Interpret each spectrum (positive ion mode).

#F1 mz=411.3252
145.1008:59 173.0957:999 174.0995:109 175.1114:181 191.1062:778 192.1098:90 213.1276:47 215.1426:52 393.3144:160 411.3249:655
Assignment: The ion is C28H43O2+. Likely class: Steroids and steroid derivatives. It comes off at 1007 s.
Annotated peaks: 145.1008 C11H13+; 173.0957 C12H13O+; 175.1114 C12H15O+; 191.1062 C12H15O2+; 213.1276 C15H17O+; 215.1426 C15H19O+; 393.3144 C28H41O+ loss of H2O; 411.3249 precursor

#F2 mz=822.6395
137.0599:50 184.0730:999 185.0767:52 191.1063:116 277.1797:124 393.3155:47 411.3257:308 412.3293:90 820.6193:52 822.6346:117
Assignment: ether phosphatidylcholine; PC O-40:5; C48H88NO7P; [M+H]+. It comes off at 1011 s.
Annotated peaks: 137.0599 C8H9O2+; 191.1063 C12H15O2+; 277.1797 C17H25O3+; 393.3155 C28H41O+; 411.3257 C28H43O2+; 822.6346 precursor

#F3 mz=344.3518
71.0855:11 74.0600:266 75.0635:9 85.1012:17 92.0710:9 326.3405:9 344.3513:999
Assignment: Likely formula C21H45NO2 ([M+H]+, ion C21H46NO2+). It comes off at 1062 s.
Annotated peaks: 74.0600 C3H8NO+; 85.1012 C6H13+; 344.3513 precursor
Structure candidates for C21H45NO2 [M+H]+, most likely first: 1-amino-3-octadecoxypropan-2-ol, CCCCCCCCCCCCCCCCCCOCC(O)CN 11%; 2-amino-3-octadecoxypropan-1-ol, CCCCCCCCCCCCCCCCCCOCC(N)CO 4%; something else 85%

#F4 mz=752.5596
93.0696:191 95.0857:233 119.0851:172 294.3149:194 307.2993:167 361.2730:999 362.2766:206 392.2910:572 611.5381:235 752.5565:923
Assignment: The ion is C43H79NO7P+. Likely class: Glycerophospholipids. It comes off at 1066 s.
Annotated peaks: 93.0696 C7H9+; 95.0857 C7H11+; 119.0851 C9H11+; 294.3149 C20H40N+; 307.2993 C21H39O+; 361.2730 C23H37O3+; 392.2910 C20H43NO4P+; 611.5381 C41H71O3+; 752.5565 precursor

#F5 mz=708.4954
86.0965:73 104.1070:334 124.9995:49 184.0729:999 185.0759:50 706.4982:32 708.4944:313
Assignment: Lipid: PC O-32:6 (C40H70NO7P, [M+H]+). It comes off at 1080 s.
Annotated peaks: 86.0965 C5H12N+; 104.1070 C5H14NO+; 124.9995 C2H6O4P+; 708.4944 precursor

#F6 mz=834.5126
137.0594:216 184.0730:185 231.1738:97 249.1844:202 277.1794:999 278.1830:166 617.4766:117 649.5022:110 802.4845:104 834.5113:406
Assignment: Unknown. It comes off at 1083 s.

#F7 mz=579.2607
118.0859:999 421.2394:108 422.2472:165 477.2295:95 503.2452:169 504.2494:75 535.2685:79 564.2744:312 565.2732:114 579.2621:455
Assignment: Not annotated. It comes off at 1140 s.

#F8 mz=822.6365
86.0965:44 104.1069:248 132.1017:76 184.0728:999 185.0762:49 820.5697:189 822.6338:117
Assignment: Level 3: PC O-40:5 | C48H88NO7P | [M+H]+. It comes off at 1174 s.
Annotated peaks: 86.0965 C5H12N+; 104.1069 C5H14NO+; 132.1017 C6H14NO2+; 822.6338 precursor

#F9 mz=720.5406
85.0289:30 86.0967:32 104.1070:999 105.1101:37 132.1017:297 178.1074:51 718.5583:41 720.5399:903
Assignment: Likely formula C42H73NO8 ([M+H]+, ion C42H74NO8+). Likely class: Glycerolipids. It comes off at 1187 s.
Annotated peaks: 104.1070 C5H14NO+; 132.1017 C6H14NO2+; 178.1074 C7H16NO4+; 720.5399 precursor

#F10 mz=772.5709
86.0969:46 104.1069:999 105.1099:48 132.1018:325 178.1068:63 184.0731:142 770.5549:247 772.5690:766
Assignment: Best ion formula, uncertain: C46H78NO8+. It comes off at 1193 s.
Annotated peaks: 86.0969 C5H12N+; 104.1069 C5H14NO+; 132.1018 C6H14NO2+; 178.1068 C7H16NO4+; 772.5690 precursor

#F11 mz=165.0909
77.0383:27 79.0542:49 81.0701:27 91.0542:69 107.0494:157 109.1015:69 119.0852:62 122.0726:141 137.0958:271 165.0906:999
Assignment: The ion is C10H13O2+. May be an in-source fragment. It comes off at 1213 s.
Annotated peaks: 77.0383 C6H5+ loss of C4H8O2; 79.0542 C6H7+ loss of C4H6O2; 81.0701 C6H9+ loss of C4H4O2; 91.0542 C7H7+ loss of C3H6O2; 107.0494 C7H7O+ loss of C3H6O; 109.1015 C8H13+ loss of C2O2; 119.0852 C9H11+ loss of CH2O2; 122.0726 C8H10O+•; 137.0958 C9H13O+ loss of CO; 165.0906 precursor

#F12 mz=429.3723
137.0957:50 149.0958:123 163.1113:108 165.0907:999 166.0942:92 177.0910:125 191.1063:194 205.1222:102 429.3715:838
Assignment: The ion is C29H49O2+. Likely class: Prenol lipids. It comes off at 1213 s.
Annotated peaks: 137.0957 C9H13O+; 149.0958 C10H13O+; 163.1113 C11H15O+; 165.0907 C10H13O2+; 177.0910 C11H13O2+; 191.1063 C12H15O2+; 205.1222 C13H17O2+; 429.3715 precursor
Structure candidates for C29H48O2 [M+H]+, most likely first: Cc1c(C)c2c(c(C)c1O)CCC(C)(C=CCC(C)CCCC(C)CCCC(C)C)O2 26%; something else 74%

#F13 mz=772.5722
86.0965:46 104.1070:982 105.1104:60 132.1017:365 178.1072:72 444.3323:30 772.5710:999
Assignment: Best ion formula, uncertain: C46H78NO8+. It comes off at 1221 s.
Annotated peaks: 86.0965 C5H12N+; 104.1070 C5H14NO+; 132.1017 C6H14NO2+; 178.1072 C7H16NO4+; 772.5710 precursor

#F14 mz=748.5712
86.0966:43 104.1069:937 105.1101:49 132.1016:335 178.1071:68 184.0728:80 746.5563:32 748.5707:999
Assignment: Best ion formula, uncertain: C44H78NO8+. It comes off at 1223 s.
Annotated peaks: 86.0966 C5H12N+; 104.1069 C5H14NO+; 132.1016 C6H14NO2+; 178.1071 C7H16NO4+; 748.5707 precursor

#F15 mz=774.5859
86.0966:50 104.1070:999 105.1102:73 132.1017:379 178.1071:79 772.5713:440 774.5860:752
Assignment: Best ion formula, uncertain: C46H80NO8+. It comes off at 1230 s.
Annotated peaks: 86.0966 C5H12N+; 104.1070 C5H14NO+; 132.1017 C6H14NO2+; 178.1071 C7H16NO4+; 774.5860 precursor

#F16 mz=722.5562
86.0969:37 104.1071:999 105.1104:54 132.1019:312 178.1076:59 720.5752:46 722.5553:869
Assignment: Likely formula C42H75NO8 ([M+H]+, ion C42H76NO8+). Likely class: Glycerolipids. It comes off at 1232 s.
Annotated peaks: 104.1071 C5H14NO+; 132.1019 C6H14NO2+; 178.1076 C7H16NO4+; 722.5553 precursor

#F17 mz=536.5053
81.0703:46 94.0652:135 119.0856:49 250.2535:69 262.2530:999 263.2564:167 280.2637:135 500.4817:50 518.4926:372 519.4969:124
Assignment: Likely formula C34H65NO3 ([M+H]+, ion C34H66NO3+). It comes off at 1279 s.
Annotated peaks: 81.0703 C6H9+; 94.0652 C6H8N+; 119.0856 C9H11+; 250.2535 C17H32N+; 262.2530 C18H32N+; 280.2637 C18H34NO+; 500.4817 C34H62NO+ loss of 2 H2O; 518.4926 C34H64NO2+ loss of H2O

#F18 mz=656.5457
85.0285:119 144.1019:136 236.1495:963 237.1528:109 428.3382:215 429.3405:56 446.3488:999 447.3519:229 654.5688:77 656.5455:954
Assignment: Level 3: DGTS 28:0 | C38H73NO7 | [M+H]+. It comes off at 1301 s.
Annotated peaks: 85.0285 C4H5O2+; 144.1019 C7H14NO2+; 236.1495 C10H22NO5+; 428.3382 C24H46NO5+; 446.3488 C24H48NO6+; 656.5455 precursor

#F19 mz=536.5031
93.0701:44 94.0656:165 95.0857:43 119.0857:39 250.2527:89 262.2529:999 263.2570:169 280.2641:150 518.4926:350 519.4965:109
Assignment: Likely formula C34H65NO3 ([M+H]+, ion C34H66NO3+). It comes off at 1303 s.
Annotated peaks: 93.0701 C7H9+; 94.0656 C6H8N+; 95.0857 C7H11+; 250.2527 C17H32N+; 262.2529 C18H32N+; 280.2641 C18H34NO+; 518.4926 C34H64NO2+ loss of H2O

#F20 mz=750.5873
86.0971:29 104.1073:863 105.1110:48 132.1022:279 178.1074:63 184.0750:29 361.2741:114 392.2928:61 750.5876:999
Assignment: The ion is C44H80NO8+. Likely class: Glycerolipids. It comes off at 1314 s.
Annotated peaks: 104.1073 C5H14NO+; 132.1022 C6H14NO2+; 178.1074 C7H16NO4+; 361.2741 C23H37O3+; 750.5876 precursor

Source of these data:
Species: Orbicella faveolata
Acquired on: impact II
Preparation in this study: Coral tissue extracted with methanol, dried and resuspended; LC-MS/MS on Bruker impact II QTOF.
Run details: setting: ECA; material: coral tissue extract; time: Winter; health: healthy (SCTLD absent); treatment: amoxicillin and epoxy
Study: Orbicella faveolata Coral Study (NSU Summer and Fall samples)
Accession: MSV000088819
